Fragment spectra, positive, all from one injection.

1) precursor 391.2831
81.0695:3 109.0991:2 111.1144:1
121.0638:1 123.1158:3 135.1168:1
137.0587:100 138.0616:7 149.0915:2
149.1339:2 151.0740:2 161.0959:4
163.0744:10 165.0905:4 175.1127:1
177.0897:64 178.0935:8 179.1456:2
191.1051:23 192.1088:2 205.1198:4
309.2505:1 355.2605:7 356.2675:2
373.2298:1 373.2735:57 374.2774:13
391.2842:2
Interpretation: Composition C24H39O4+; not identified further. Eluted at 6.6 min.
Peak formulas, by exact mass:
- m/z 137.0587 C8H9O2+
- m/z 161.0959 C11H13O+
- m/z 163.0744 C10H11O2+
- m/z 177.0897 C11H13O2+
- m/z 191.1051 C12H15O2+
- m/z 355.2605 C24H35O2+
- m/z 373.2735 C24H37O3+
- m/z 391.2842 precursor

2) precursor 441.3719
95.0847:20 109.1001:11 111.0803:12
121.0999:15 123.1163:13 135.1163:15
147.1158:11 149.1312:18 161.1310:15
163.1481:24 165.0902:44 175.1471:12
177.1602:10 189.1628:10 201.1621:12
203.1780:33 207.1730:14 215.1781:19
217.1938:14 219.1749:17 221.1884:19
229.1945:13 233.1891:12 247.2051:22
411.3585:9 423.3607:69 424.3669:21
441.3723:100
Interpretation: Formula C30H48O2, ion [M+H]+. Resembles Soyaspongenol C (CC1(C)C=CC2(C)CCC3(C)C(=CCC4C5(C)CCC(O)C(C)(CO)C5CCC43C)C2C1) but not peak for peak; possibly an isomer. Class: Prenol lipids. Eluted at 6.6 min.
Peak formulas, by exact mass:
- m/z 95.0847 C7H11+
- m/z 109.1001 C8H13+
- m/z 111.0803 C7H11O+
- m/z 121.0999 C9H13+
- m/z 123.1163 C9H15+
- m/z 135.1163 C10H15+
- m/z 147.1158 C11H15+
- m/z 149.1312 C11H17+
- m/z 161.1310 C12H17+
- m/z 163.1481 C12H19+
- m/z 175.1471 C13H19+
- m/z 189.1628 C14H21+
- m/z 201.1621 C15H21+
- m/z 203.1780 C15H23+
- m/z 215.1781 C16H23+
- m/z 217.1938 C16H25+
- m/z 219.1749 C15H23O+
- m/z 221.1884 C15H25O+
- m/z 229.1945 C17H25+
- m/z 233.1891 C16H25O+
- m/z 247.2051 C17H27O+
- m/z 423.3607 C30H47O+
- m/z 441.3723 precursor

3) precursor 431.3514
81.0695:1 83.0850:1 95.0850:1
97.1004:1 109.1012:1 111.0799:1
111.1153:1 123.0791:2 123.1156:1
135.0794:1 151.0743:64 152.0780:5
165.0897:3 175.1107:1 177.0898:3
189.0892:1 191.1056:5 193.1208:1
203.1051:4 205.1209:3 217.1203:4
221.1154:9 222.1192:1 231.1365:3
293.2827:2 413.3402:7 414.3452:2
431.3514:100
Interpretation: Composition C28H47O3+; not identified further. Likely class: Prenol lipids. Eluted at 6.7 min.
Peak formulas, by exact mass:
- m/z 151.0743 C9H11O2+
- m/z 177.0898 C11H13O2+
- m/z 191.1056 C12H15O2+
- m/z 203.1051 C13H15O2+
- m/z 205.1209 C13H17O2+
- m/z 217.1203 C14H17O2+
- m/z 221.1154 C13H17O3+
- m/z 231.1365 C15H19O2+
- m/z 413.3402 C28H45O2+
- m/z 431.3514 precursor

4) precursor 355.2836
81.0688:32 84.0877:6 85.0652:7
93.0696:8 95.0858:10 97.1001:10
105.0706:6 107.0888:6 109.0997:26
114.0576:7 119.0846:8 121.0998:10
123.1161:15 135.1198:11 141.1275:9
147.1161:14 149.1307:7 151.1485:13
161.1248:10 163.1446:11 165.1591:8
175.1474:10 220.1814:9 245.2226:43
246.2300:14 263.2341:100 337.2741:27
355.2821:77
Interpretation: C21H39O4+; most likely C21H38O4 as [M+H]+. No structure assigned. Likely class: Fatty Acyls. Eluted at 6.8 min.
Peak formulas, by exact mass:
- m/z 81.0688 C6H9+
- m/z 85.0652 C5H9O+
- m/z 93.0696 C7H9+
- m/z 95.0858 C7H11+
- m/z 97.1001 C7H13+
- m/z 105.0706 C8H9+
- m/z 109.0997 C8H13+
- m/z 119.0846 C9H11+
- m/z 121.0998 C9H13+
- m/z 123.1161 C9H15+
- m/z 141.1275 C9H17O+
- m/z 147.1161 C11H15+
- m/z 149.1307 C11H17+
- m/z 151.1485 C11H19+
- m/z 175.1474 C13H19+
- m/z 263.2341 C18H31O+
- m/z 337.2741 C21H37O3+
- m/z 355.2821 precursor

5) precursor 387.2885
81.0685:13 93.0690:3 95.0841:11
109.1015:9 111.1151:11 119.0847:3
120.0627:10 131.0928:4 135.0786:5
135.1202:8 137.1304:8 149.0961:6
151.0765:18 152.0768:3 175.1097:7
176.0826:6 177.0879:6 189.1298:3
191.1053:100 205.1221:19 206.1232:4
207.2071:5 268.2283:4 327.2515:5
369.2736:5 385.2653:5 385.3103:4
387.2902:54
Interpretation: Composition C25H39O3+; not identified further. Eluted at 6.8 min.
Peak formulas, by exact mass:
- m/z 81.0685 C6H9+
- m/z 95.0841 C7H11+
- m/z 109.1015 C8H13+
- m/z 111.1151 C8H15+
- m/z 135.0786 C9H11O+
- m/z 137.1304 C10H17+
- m/z 149.0961 C10H13O+
- m/z 175.1097 C12H15O+
- m/z 191.1053 C12H15O2+
- m/z 205.1221 C13H17O2+
- m/z 369.2736 C25H37O2+
- m/z 387.2902 precursor

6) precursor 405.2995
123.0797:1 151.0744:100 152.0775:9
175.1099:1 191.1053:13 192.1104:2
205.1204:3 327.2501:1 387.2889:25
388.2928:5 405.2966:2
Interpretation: Composition C25H41O4+; not identified further. Likely class: Prenol lipids. Eluted at 6.8 min.
Peak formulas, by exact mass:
- m/z 151.0744 C9H11O2+
- m/z 191.1053 C12H15O2+
- m/z 387.2889 C25H39O3+
- m/z 405.2966 precursor

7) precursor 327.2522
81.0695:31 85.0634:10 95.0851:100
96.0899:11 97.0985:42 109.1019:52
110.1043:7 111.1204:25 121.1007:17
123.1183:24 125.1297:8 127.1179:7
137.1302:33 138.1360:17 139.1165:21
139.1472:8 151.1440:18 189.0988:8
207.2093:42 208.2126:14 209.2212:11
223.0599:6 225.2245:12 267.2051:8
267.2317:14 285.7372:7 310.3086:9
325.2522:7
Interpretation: Composition C19H35O4+; not identified further. Eluted at 6.8 min.
Peak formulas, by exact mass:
- m/z 81.0695 C6H9+
- m/z 85.0634 C5H9O+
- m/z 95.0851 C7H11+
- m/z 109.1019 C8H13+
- m/z 121.1007 C9H13+
- m/z 139.1472 C10H19+
- m/z 207.2093 C15H27+
- m/z 267.2317 C17H31O2+

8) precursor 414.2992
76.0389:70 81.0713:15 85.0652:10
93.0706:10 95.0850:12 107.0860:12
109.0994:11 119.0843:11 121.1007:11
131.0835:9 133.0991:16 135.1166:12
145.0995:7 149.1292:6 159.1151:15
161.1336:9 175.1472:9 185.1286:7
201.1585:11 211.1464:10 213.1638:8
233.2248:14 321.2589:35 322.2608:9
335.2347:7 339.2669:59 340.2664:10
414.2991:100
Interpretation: Composition C26H40NO3+; not identified further. Likely class: Steroids and steroid derivatives. Eluted at 6.9 min.
Peak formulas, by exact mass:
- m/z 76.0389 C2H6NO2+
- m/z 85.0652 C5H9O+
- m/z 93.0706 C7H9+
- m/z 95.0850 C7H11+
- m/z 107.0860 C8H11+
- m/z 109.0994 C8H13+
- m/z 119.0843 C9H11+
- m/z 121.1007 C9H13+
- m/z 131.0835 C10H11+
- m/z 133.0991 C10H13+
- m/z 135.1166 C10H15+
- m/z 145.0995 C11H13+
- m/z 159.1151 C12H15+
- m/z 175.1472 C13H19+
- m/z 211.1464 C16H19+
- m/z 213.1638 C16H21+
- m/z 233.2248 C17H29+
- m/z 335.2347 C24H31O+
- m/z 339.2669 C24H35O+
- m/z 414.2991 precursor
Chance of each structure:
- CC(CCC(=O)NCC(=O)O)C1CCC2C3CC=C4CC(O)CCC4(C)C3CCC12C as [M+H-H2O]+ (0.17)
- Glycohyodeoxycholic acid, CC(CCC(=O)NCC(=O)O)C1CCC2C3CC(O)C4CC(O)CCC4(C)C3CCC12C as [M+H-2H2O]+ (0.09)
- Glycoursodeoxycholic acid, CC(CCC(=O)NCC(=O)O)C1CCC2C3C(O)CC4CC(O)CCC4(C)C3CCC12C as [M+H-2H2O]+ (0.06)
- glycodeoxycholic acid, CC(CCC(=O)NCC(=O)O)C1CCC2C3CCC4CC(O)CCC4(C)C3CC(O)C12C as [M+H-2H2O]+ (0.04)
- not listed (0.64)

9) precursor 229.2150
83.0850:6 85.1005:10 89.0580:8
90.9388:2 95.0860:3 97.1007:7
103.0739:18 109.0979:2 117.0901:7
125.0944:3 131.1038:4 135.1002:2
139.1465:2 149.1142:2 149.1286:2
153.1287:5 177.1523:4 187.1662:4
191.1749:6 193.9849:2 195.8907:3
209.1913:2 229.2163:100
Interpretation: Composition C14H29O2+; not identified further. Likely class: Fatty Acyls. Eluted at 6.9 min.
Peak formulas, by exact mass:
- m/z 83.0850 C6H11+
- m/z 85.1005 C6H13+
- m/z 95.0860 C7H11+
- m/z 97.1007 C7H13+
- m/z 103.0739 C5H11O2+
- m/z 117.0901 C6H13O2+
- m/z 125.0944 C8H13O+
- m/z 139.1465 C10H19+
- m/z 229.2163 precursor

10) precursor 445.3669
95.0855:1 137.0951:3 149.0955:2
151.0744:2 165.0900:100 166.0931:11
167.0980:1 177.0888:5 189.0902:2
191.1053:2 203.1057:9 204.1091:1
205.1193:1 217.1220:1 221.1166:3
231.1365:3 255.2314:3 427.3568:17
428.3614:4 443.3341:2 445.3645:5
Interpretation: Composition C29H49O3+; not identified further. Likely class: Prenol lipids. Eluted at 7.0 min.
Peak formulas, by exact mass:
- m/z 165.0900 C10H13O2+
- m/z 177.0888 C11H13O2+
- m/z 203.1057 C13H15O2+
- m/z 427.3568 C29H47O2+
- m/z 445.3645 precursor

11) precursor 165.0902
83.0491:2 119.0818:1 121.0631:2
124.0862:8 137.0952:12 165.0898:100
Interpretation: Composition C10H13O2+; not identified further. Possibly formed in the source. Eluted at 7.0 min.
Peak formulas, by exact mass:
- m/z 83.0491 C5H7O+
- m/z 121.0631 C8H9O+
- m/z 137.0952 C9H13O+
- m/z 165.0898 precursor

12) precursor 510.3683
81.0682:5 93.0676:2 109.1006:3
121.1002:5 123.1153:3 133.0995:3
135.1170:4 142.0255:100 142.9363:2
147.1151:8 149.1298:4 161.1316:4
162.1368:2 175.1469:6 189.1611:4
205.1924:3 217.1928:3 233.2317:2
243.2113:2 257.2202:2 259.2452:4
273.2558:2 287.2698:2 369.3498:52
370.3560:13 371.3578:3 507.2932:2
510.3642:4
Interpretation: [M+H]+ of C29H52NO4P; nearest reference CC(C)CCCC(C)C1CCC2C3CC=C4CC(OP(=O)(O)OCCN)CCC4(C)C3CCC12C, or a close isomer. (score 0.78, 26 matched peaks). Eluted at 7.0 min.
Peak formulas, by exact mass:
- m/z 81.0682 C6H9+
- m/z 109.1006 C8H13+
- m/z 121.1002 C9H13+
- m/z 123.1153 C9H15+
- m/z 133.0995 C10H13+
- m/z 135.1170 C10H15+
- m/z 142.0255 C2H9NO4P+
- m/z 147.1151 C11H15+
- m/z 161.1316 C12H17+
- m/z 175.1469 C13H19+
- m/z 189.1611 C14H21+
- m/z 217.1928 C16H25+
- m/z 243.2113 C18H27+
- m/z 273.2558 C20H33+
- m/z 287.2698 C21H35+
- m/z 369.3498 C27H45+
- m/z 510.3642 precursor

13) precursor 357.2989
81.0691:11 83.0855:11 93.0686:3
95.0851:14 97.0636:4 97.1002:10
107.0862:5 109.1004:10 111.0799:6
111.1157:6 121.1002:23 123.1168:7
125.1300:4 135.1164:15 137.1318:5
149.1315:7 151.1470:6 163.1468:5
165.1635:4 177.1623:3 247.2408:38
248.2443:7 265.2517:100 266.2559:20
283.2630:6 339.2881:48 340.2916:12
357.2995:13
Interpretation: Lipid MG 18:1 (C21H40O4, [M+H]+), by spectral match. Double-bond position and branching are not determined. Eluted at 7.3 min.
Peak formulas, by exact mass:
- m/z 81.0691 C6H9+
- m/z 83.0855 C6H11+
- m/z 93.0686 C7H9+
- m/z 95.0851 C7H11+
- m/z 97.0636 C6H9O+
- m/z 97.1002 C7H13+
- m/z 107.0862 C8H11+
- m/z 109.1004 C8H13+
- m/z 111.0799 C7H11O+
- m/z 111.1157 C8H15+
- m/z 121.1002 C9H13+
- m/z 123.1168 C9H15+
- m/z 135.1164 C10H15+
- m/z 137.1318 C10H17+
- m/z 149.1315 C11H17+
- m/z 151.1470 C11H19+
- m/z 163.1468 C12H19+
- m/z 165.1635 C12H21+
- m/z 177.1623 C13H21+
- m/z 247.2408 C18H31+
- m/z 265.2517 C18H33O+
- m/z 283.2630 C18H35O2+
- m/z 339.2881 C21H39O3+
- m/z 357.2995 precursor

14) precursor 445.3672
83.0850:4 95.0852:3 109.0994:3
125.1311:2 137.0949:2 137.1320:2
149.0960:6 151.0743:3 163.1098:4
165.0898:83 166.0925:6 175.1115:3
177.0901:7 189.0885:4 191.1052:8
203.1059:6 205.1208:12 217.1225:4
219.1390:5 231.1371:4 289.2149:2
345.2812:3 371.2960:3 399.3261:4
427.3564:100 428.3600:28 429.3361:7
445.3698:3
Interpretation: Composition C29H49O3+; not identified further. Likely class: Prenol lipids. Eluted at 7.4 min.
Peak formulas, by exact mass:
- m/z 83.0850 C6H11+
- m/z 149.0960 C10H13O+
- m/z 163.1098 C11H15O+
- m/z 165.0898 C10H13O2+
- m/z 177.0901 C11H13O2+
- m/z 191.1052 C12H15O2+
- m/z 203.1059 C13H15O2+
- m/z 205.1208 C13H17O2+
- m/z 231.1371 C15H19O2+
- m/z 427.3564 C29H47O2+
- m/z 429.3361 C28H45O3+
- m/z 445.3698 precursor

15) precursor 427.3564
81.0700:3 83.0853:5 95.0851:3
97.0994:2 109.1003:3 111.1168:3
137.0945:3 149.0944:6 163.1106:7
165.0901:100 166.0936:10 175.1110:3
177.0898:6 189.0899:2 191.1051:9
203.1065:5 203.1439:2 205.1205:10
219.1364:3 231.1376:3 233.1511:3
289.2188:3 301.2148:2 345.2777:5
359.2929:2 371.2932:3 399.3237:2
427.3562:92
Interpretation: Composition C29H47O2+; not identified further. Likely class: Prenol lipids. Co-elutes with scan 14, which gives this ion as a fragment: possibly formed in the source. Eluted at 7.4 min.
Peak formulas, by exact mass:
- m/z 83.0853 C6H11+
- m/z 149.0944 C10H13O+
- m/z 163.1106 C11H15O+
- m/z 165.0901 C10H13O2+
- m/z 177.0898 C11H13O2+
- m/z 191.1051 C12H15O2+
- m/z 203.1065 C13H15O2+
- m/z 205.1205 C13H17O2+
- m/z 345.2777 C23H37O2+
- m/z 427.3562 precursor

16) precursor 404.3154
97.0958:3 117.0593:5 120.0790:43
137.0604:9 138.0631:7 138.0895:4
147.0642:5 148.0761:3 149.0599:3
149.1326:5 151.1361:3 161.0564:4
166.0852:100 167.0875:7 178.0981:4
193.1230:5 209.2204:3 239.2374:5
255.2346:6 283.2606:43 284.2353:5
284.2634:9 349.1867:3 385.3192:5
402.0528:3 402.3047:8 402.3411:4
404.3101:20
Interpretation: Tentative: Phe-C16:0 (C25H41NO3, [M+H]+), CCCCCCCCCCCCCCCC(=O)NC(Cc1ccccc1)C(=O)O, or a close isomer. Branching and double-bond position are not determined by this spectrum. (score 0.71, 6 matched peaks). Eluted at 7.5 min.
Peak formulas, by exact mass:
- m/z 120.0790 C8H10N+
- m/z 149.0599 C9H9O2+
- m/z 166.0852 C9H12NO2+
- m/z 239.2374 C16H31O+
- m/z 283.2606 C18H35O2+
- m/z 404.3101 precursor

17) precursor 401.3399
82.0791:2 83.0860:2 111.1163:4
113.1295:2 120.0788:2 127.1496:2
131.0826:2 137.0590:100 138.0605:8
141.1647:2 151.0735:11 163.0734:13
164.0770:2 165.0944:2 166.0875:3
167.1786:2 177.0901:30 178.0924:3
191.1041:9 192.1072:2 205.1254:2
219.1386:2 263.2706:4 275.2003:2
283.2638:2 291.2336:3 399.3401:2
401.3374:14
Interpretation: Composition C27H45O2+; not identified further. Likely class: Prenol lipids. Eluted at 7.5 min.
Peak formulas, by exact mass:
- m/z 137.0590 C8H9O2+
- m/z 151.0735 C9H11O2+
- m/z 163.0734 C10H11O2+
- m/z 177.0901 C11H13O2+
- m/z 191.1041 C12H15O2+
- m/z 263.2706 C19H35+
- m/z 401.3374 precursor
Chance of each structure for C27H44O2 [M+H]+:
- CC(=CCCC1(C)CCc2cc(O)cc(C)c2O1)CCCC(C)CCCC(C)C (0.30)
- not listed (0.70)

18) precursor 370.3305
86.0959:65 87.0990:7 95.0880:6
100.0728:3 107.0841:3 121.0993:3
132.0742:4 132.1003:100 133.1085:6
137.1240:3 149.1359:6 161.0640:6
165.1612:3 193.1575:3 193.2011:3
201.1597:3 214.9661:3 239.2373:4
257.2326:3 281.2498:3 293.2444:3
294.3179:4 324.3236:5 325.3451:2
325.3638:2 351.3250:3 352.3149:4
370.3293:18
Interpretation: C22H44NO3+; most likely C22H43NO3 as [M+H]+. No structure assigned. Likely class: Carboxylic acids and derivatives. Eluted at 7.5 min.
Peak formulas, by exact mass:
- m/z 86.0959 C5H12N+
- m/z 132.1003 C6H14NO2+
- m/z 324.3236 C21H42NO+
- m/z 370.3293 precursor
Chance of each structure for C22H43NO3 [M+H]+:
- Leu-C16:0, CCCCCCCCCCCCCCCC(=O)NC(CC(C)C)C(=O)O (0.39)
- N-Palmitoyl isoleucine, CCCCCCCCCCCCCCCC(=O)NC(C(=O)O)C(C)CC (0.15)
- not listed (0.46)

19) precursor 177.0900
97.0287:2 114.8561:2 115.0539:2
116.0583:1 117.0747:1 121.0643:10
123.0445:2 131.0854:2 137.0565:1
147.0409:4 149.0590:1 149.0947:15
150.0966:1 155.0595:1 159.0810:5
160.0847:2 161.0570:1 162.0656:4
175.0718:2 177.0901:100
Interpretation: C11H13O2+; most likely C11H12O2 as [M+H]+. No structure assigned. Eluted at 7.6 min.
Peak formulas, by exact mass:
- m/z 97.0287 C5H5O2+
- m/z 115.0539 C9H7+
- m/z 121.0643 C8H9O+
- m/z 123.0445 C7H7O2+
- m/z 131.0854 C10H11+
- m/z 149.0590 C9H9O2+
- m/z 149.0947 C10H13O+
- m/z 177.0901 precursor
Chance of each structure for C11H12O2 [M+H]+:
- 7-Methoxy-3,4-dihydro-1(2H)-naphthalenone, COc1ccc2c(c1)C(=O)CCC2 (0.29)
- 6-Methoxy-1-tetralone, COc1ccc2c(c1)CCCC2=O (0.11)
- 3-(4-methoxyphenyl)-2-methylprop-2-enal, COc1ccc(C=C(C)C=O)cc1 (0.09)
- not listed (0.51)

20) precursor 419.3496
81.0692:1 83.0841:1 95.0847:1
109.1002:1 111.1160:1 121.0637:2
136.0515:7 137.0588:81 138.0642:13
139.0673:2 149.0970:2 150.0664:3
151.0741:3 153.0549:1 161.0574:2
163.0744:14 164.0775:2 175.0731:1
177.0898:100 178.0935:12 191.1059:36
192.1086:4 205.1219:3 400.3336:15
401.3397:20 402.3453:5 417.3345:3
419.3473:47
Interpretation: Composition C27H47O3+; not identified further. Likely class: Prenol lipids. Eluted at 7.7 min.
Peak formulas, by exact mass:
- m/z 137.0588 C8H9O2+
- m/z 163.0744 C10H11O2+
- m/z 177.0898 C11H13O2+
- m/z 191.1059 C12H15O2+
- m/z 401.3397 C27H45O2+
- m/z 419.3473 precursor

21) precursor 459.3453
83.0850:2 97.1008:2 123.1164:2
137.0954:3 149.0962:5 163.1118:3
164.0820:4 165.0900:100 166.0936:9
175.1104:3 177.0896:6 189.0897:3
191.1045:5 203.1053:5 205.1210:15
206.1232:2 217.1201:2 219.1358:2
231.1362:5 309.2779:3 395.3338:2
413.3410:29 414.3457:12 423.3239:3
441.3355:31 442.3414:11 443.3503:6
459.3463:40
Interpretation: Composition C29H47O4+; not identified further. Likely class: Prenol lipids. Eluted at 7.7 min.
Peak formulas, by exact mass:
- m/z 149.0962 C10H13O+
- m/z 165.0900 C10H13O2+
- m/z 177.0896 C11H13O2+
- m/z 191.1045 C12H15O2+
- m/z 203.1053 C13H15O2+
- m/z 205.1210 C13H17O2+
- m/z 231.1362 C15H19O2+
- m/z 413.3410 C28H45O2+
- m/z 441.3355 C29H45O3+
- m/z 459.3463 precursor

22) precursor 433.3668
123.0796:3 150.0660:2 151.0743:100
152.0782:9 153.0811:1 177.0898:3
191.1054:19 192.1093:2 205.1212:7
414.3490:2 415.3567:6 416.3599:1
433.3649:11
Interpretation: C28H49O3+; most likely C28H48O3 as [M+H]+. No structure assigned. Likely class: Prenol lipids. Eluted at 7.9 min.
Peak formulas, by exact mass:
- m/z 151.0743 C9H11O2+
- m/z 191.1054 C12H15O2+
- m/z 205.1212 C13H17O2+
- m/z 415.3567 C28H47O2+
- m/z 433.3649 precursor
Chance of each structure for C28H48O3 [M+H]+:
- 13'-Hydroxy-gamma-tocopherol, Cc1c(O)cc2c(c1C)OC(C)(CCCC(C)CCCC(C)CCCC(C)CO)CC2 (0.30)
- Cc1cc(O)c(C)c2c1OC(C)(CCCC(C)CCCC(C)CCCC(C)CO)CC2 (in silico) (0.04)
- not listed (0.66)

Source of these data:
Source: Homo sapiens
Instrument: maXis
Preparation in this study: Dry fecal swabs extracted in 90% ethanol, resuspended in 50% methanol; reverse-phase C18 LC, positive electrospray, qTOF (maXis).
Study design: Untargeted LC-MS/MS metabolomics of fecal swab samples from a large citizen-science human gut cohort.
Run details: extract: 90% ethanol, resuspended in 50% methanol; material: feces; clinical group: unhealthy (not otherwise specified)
Data set: AmericanGut3K dataset
Keywords: Fecal
